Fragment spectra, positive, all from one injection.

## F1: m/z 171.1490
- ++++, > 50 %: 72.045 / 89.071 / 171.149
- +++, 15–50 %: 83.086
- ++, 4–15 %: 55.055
C9H19N2O+; most likely C9H18N2O as [M+H]+. No structure assigned. It comes off at 98 s.
Peaks:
- 55.055: C4H7+
- 72.045: C3H6NO+
- 83.086: C6H11+
- 89.071: C3H9N2O+
- 171.149: C9H19N2O+ precursor
Structure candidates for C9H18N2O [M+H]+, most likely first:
- 28% 3-Cyclohexyl-1,1-dimethylurea, CN(C)C(=O)NC1CCCCC1
- 72% something else

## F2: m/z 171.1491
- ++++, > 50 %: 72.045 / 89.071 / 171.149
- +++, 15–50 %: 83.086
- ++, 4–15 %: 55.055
C9H19N2O+; most likely C9H18N2O as [M+H]+. No structure assigned. It comes off at 93 s.
Peaks:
- 55.055: C4H7+
- 72.045: C3H6NO+
- 83.086: C6H11+
- 89.071: C3H9N2O+
- 171.149: C9H19N2O+ precursor
Structure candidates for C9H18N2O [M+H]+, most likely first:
- 28% 3-Cyclohexyl-1,1-dimethylurea, CN(C)C(=O)NC1CCCCC1
- 72% something else

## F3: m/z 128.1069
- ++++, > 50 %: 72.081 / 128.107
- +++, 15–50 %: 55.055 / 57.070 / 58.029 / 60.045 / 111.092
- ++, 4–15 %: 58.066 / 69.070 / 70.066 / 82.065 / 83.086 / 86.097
The ion is C7H14NO+. It comes off at 93 s.
Peaks:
- 55.055: C4H7+
- 57.070: C4H9+
- 58.029: C2H4NO+
- 58.066: C3H8N+
- 60.045: C2H6NO+
- 69.070: C5H9+
- 70.066: C4H8N+
- 72.081: C4H10N+
- 82.065: C5H8N+
- 83.086: C6H11+
- 86.097: C5H12N+
- 128.107: C7H14NO+ precursor

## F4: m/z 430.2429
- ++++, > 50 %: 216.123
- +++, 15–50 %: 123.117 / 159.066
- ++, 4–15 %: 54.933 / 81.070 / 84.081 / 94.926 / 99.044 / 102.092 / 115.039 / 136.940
C21H36NO8+; most likely C21H35NO8 as [M+H]+. No structure assigned. Likely class: Carboxylic acids and derivatives. It comes off at 98 s.
Peaks:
- 81.070: C6H9+
- 84.081: C5H10N+
- 99.044: C5H7O2+
- 102.092: C5H12NO+
- 115.039: C5H7O3+
- 123.117: C9H15+
- 159.066: C7H11O4+
- 216.123: C10H18NO4+
Structure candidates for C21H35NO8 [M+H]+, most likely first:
- 61% COC(=O)CCC(=O)OCCN1C(C)(C)CC(OC(=O)CCC(=O)OC)CC1(C)C
- 39% something else

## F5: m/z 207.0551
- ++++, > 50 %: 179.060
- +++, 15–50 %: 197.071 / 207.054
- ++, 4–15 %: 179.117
[M+H-H2O]+ of C13H8N2O2: phenazine-1-carboxylic acid, O=C(O)c1cccc2nc3ccccc3nc12. It comes off at 90 s.
Peaks:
- 179.060: C12H7N2+
- 207.054: C13H7N2O+ precursor
Structure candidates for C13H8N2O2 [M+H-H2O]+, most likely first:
- 96% phenazine-1-carboxylic acid, O=C(O)c1cccc2nc3ccccc3nc12
- 4% something else

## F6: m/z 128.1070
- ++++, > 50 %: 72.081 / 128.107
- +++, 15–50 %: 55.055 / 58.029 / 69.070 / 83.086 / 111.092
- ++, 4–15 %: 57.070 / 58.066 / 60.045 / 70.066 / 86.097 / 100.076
The ion is C7H14NO+. It comes off at 99 s.
Peaks:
- 55.055: C4H7+
- 57.070: C4H9+
- 58.029: C2H4NO+
- 58.066: C3H8N+
- 60.045: C2H6NO+
- 69.070: C5H9+
- 70.066: C4H8N+
- 72.081: C4H10N+
- 83.086: C6H11+
- 86.097: C5H12N+
- 100.076: C5H10NO+
- 128.107: C7H14NO+ precursor

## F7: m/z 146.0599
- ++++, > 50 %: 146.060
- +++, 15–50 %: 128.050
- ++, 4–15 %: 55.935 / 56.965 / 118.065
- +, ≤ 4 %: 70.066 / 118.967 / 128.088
The ion is C9H8NO+. Likely class: Quinolines and derivatives. It comes off at 90 s.
Peaks:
- 118.065: C8H8N+
- 128.050: C9H6N+
- 146.060: C9H8NO+ precursor

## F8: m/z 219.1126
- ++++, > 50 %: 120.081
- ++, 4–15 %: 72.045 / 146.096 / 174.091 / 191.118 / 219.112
The ion is C12H15N2O2+. Likely class: Carboxylic acids and derivatives. It comes off at 89 s.
Peaks:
- 72.045: C3H6NO+
- 120.081: C8H10N+
- 146.096: C10H12N+
- 174.091: C11H12NO+
- 191.118: C11H15N2O+
- 219.112: C12H15N2O2+ precursor
Structure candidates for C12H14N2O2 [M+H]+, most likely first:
- 46% Cyclo(L-Phe-Ala), CC1NC(=O)C(Cc2ccccc2)NC1=O
- 54% something else

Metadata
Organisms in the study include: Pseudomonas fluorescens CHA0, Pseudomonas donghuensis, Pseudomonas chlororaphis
Acquired on: Q Exactive HF
Preparation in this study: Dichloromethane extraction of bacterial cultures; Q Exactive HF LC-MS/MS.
Extract: dichloromethane
Dataset: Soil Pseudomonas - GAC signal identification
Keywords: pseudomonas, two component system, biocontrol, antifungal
